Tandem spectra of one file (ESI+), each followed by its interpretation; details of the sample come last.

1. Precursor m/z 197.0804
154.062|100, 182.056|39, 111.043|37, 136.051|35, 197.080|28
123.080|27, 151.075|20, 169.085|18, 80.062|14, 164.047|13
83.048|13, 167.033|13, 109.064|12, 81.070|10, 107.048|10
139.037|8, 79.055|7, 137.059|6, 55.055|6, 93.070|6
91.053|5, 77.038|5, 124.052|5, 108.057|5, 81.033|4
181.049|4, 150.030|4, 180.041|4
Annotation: C10H13O4+; most likely C10H12O4 as [M+H]+. No structure assigned. (p = 0.98). RT 31.2 min.
Ranked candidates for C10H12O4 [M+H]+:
  2,6-dimethoxy-3,5-dimethylcyclohexa-2,5-diene-1,4-dione, COC1=C(C)C(=O)C(C)=C(OC)C1=O (7%)
  4,5-dimethoxy-3,6-dimethylcyclohexa-3,5-diene-1,2-dione, COC1=C(C)C(=O)C(=O)C(C)=C1OC (4%)
  other (89%)
Peak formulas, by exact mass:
  197.080: precursor
  182.056: C9H10O4+•
  169.085: C9H13O3+ loss of CO
  167.033: C8H7O4+ loss of C2H6
  164.047: C9H8O3+•
  154.062: C8H10O3+•
  151.075: C9H11O2+ loss of CH2O2
  137.059: C8H9O2+ loss of C2H4O2
  136.051: C8H8O2+•
  123.080: C8H11O+ loss of C2H2O3
  111.043: C6H7O2+ loss of C4H6O2
  109.064: C7H9O+ loss of C3H4O3
  107.048: C7H7O+ loss of C3H6O3
  93.070: C7H9+
  83.048: C5H7O+
  81.070: C6H9+
  81.033: C5H5O+
  79.055: C6H7+
  77.038: C6H5+
  55.055: C4H7+

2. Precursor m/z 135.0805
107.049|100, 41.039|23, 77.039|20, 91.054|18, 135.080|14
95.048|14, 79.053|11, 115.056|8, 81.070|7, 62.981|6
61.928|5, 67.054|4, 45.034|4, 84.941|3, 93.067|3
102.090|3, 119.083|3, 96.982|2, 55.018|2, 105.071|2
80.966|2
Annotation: Ion formula C9H11O+; adduct and structure open. Possibly formed in the source. (p = 0.98). RT 31.3 min.
Peak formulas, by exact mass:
  135.080: precursor
  107.049: C7H7O+ loss of C2H4
  95.048: C6H7O+ loss of C3H4
  91.054: C7H7+ loss of C2H4O
  81.070: C6H9+ loss of C3H2O
  79.053: C6H7+ loss of C3H4O
  77.039: C6H5+ loss of C3H6O
  67.054: C5H7+ loss of C4H4O
  41.039: C3H5+ loss of C6H6O

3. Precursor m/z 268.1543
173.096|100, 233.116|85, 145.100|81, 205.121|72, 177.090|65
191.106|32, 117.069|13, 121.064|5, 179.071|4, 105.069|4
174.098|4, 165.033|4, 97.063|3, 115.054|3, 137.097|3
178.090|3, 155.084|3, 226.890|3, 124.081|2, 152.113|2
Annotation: C14H22NO4+; most likely C14H18O4 as [M+NH4]+. No structure assigned. (p = 0.96). RT 31.4 min.
Ranked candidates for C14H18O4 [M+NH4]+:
  COC(=O)C(C)c1ccc(CC(C)C(=O)O)cc1 (in silico) (17%)
  other (83%)
Peak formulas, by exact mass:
  233.116: C14H17O3+ loss of H2O + NH3
  205.121: C13H17O2+ loss of CH5NO2
  191.106: C12H15O2+ loss of C2H7NO2
  177.090: C11H13O2+ loss of C3H9NO2
  173.096: C12H13O+ loss of C2H9NO3
  145.100: C11H13+
  121.064: C8H9O+
  117.069: C9H9+

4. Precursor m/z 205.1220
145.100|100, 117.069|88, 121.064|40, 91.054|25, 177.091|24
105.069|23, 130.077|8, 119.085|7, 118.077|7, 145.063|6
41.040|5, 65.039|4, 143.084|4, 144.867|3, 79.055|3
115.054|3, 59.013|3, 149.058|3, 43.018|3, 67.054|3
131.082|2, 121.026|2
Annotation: Ion formula C13H17O2+; adduct and structure open. (p = 0.99). RT 31.4 min.
Peak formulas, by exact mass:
  177.091: C11H13O2+ loss of C2H4
  145.100: C11H13+ loss of C2H4O2
  121.064: C8H9O+ loss of C5H8O
  119.085: C9H11+ loss of C4H6O2
  117.069: C9H9+ loss of C4H8O2
  105.069: C8H9+
  91.054: C7H7+

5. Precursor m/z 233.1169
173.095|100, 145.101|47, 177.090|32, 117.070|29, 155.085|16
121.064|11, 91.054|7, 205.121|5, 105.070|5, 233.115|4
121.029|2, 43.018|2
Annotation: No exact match. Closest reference: Ibuprofen carboxy acid, CC(Cc1ccc(C(C)C(=O)O)cc1)C(=O)O ([M+H-H2O]+ 219.1016), shifted by +14.0157 (+CH2). That gives C14H17O3+. Reads as one more CH2 (methylated form or homolog). The scaffold is a hypothesis. Co-elutes with scan 3, which gives this ion as a fragment: possibly formed in the source. RT 31.4 min.
Peak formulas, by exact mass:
  233.115: precursor
  177.090: C11H13O2+ loss of C3H4O
  173.095: C12H13O+ loss of C2H4O2
  155.085: C12H11+ loss of C2H6O3
  145.101: C11H13+ loss of C3H4O3
  121.064: C8H9O+
  117.070: C9H9+
  105.070: C8H9+
  91.054: C7H7+

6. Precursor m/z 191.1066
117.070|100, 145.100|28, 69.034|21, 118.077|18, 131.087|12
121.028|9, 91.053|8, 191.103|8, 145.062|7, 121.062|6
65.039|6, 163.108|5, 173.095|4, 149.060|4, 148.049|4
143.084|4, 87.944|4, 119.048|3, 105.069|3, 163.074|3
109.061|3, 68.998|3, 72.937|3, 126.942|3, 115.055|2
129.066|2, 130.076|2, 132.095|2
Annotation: Ion formula C12H15O2+; adduct and structure open. (p = 1.00). RT 31.5 min.
Peak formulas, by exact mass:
  145.100: C11H13+ loss of CH2O2
  121.028: C7H5O2+ loss of C5H10
  118.077: C9H10+•
  117.070: C9H9+ loss of C3H6O2
  91.053: C7H7+
  69.034: C4H5O+
  65.039: C5H5+

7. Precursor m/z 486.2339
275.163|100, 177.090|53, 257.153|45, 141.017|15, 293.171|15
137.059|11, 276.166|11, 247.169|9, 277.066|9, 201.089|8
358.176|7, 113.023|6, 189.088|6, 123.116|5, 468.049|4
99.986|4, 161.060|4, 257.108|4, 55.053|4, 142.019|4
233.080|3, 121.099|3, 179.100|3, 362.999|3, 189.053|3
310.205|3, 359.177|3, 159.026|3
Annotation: C23H36NO10+; most likely C23H32O10 as [M+NH4]+. No structure assigned. (p = 0.93). RT 31.5 min.
Peak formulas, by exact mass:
  275.163: C17H23O3+
  257.153: C17H21O2+
  247.169: C16H23O2+
  177.090: C11H13O2+
  161.060: C10H9O2+
  141.017: C6H5O4+
  137.059: C8H9O2+
  123.116: C9H15+
  113.023: C5H5O3+

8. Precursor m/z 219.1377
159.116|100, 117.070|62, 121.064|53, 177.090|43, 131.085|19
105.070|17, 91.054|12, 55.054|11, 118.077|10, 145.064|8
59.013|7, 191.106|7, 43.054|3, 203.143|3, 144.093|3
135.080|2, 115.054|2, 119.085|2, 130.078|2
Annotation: Ion formula C14H19O2+; adduct and structure open. (p = 1.00). RT 31.5 min.
Peak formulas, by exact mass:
  191.106: C12H15O2+ loss of C2H4
  177.090: C11H13O2+ loss of C3H6
  159.116: C12H15+ loss of C2H4O2
  145.064: C10H9O+ loss of C4H10O
  131.085: C10H11+ loss of C4H8O2
  121.064: C8H9O+ loss of C6H10O
  117.070: C9H9+
  105.070: C8H9+
  91.054: C7H7+
  59.013: C2H3O2+
  55.054: C4H7+

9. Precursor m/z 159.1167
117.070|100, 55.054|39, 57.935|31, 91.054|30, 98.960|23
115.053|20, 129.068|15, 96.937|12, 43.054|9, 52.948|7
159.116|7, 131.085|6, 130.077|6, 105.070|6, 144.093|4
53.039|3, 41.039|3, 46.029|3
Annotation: Ion formula C12H15+; adduct and structure open. (p = 0.99). RT 31.6 min.
Peak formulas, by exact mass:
  159.116: precursor
  131.085: C10H11+ loss of C2H4
  117.070: C9H9+ loss of C3H6
  105.070: C8H9+ loss of C4H6
  91.054: C7H7+ loss of C5H8
  55.054: C4H7+
  43.054: C3H7+

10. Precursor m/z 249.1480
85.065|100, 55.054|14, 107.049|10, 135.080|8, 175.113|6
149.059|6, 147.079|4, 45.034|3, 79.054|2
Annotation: Ion formula C15H21O3+; adduct and structure open. (p = 1.00). RT 31.6 min.
Ranked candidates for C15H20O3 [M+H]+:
  1-(4-ethoxyphenyl)-2-(1-methoxycyclobutyl)ethanone, CCOc1ccc(C(=O)CC2(OC)CCC2)cc1 (8%)
  1-(4-ethoxyphenyl)-2-(oxan-2-yl)ethanone, CCOc1ccc(C(=O)CC2CCCCO2)cc1 (5%)
  other (87%)
Peak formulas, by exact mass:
  149.059: C9H9O2+
  135.080: C9H11O+
  107.049: C7H7O+
  85.065: C5H9O+
  55.054: C4H7+

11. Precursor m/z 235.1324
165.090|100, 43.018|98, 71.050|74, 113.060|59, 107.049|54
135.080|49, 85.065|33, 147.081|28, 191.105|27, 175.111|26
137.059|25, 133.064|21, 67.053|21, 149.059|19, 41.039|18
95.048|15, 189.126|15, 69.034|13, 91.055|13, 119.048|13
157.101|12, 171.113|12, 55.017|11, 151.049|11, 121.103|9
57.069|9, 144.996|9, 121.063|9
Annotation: C14H19O3+; most likely C14H18O3 as [M+H]+. No structure assigned. (p = 0.94). RT 31.7 min.
Peak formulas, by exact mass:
  189.126: C13H17O+ loss of CH2O2
  175.111: C12H15O+ loss of C2H4O2
  165.090: C10H13O2+ loss of C4H6O
  157.101: C12H13+ loss of C2H6O3
  149.059: C9H9O2+ loss of C5H10O
  147.081: C10H11O+ loss of C4H8O2
  137.059: C8H9O2+ loss of C6H10O
  135.080: C9H11O+
  133.064: C9H9O+
  119.048: C8H7O+
  113.060: C6H9O2+
  107.049: C7H7O+
  95.048: C6H7O+
  91.055: C7H7+
  85.065: C5H9O+
  71.050: C4H7O+
  69.034: C4H5O+
  67.053: C5H7+
  57.069: C4H9+
  55.017: C3H3O+
  43.018: C2H3O+
  41.039: C3H5+

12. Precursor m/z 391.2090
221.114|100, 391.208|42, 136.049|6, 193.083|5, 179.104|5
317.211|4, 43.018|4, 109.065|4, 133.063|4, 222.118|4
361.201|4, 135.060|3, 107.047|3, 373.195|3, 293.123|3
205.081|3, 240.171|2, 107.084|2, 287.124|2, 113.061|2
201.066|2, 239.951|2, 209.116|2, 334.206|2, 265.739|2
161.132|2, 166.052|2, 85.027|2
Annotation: C20H32NaO6+; most likely C20H32O6 as [M+Na]+. No structure assigned. (p = 0.95). RT 32.0 min.
Peak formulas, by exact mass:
  391.208: precursor
  317.211: C20H29O3+ loss of H3NaO3
  221.114: C11H18NaO3+
  193.083: C9H14NaO3+
  179.104: C9H16NaO2+

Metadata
Sample origin: Homo sapiens
Instrument: 6545 Q-TOF LC/MS
Project: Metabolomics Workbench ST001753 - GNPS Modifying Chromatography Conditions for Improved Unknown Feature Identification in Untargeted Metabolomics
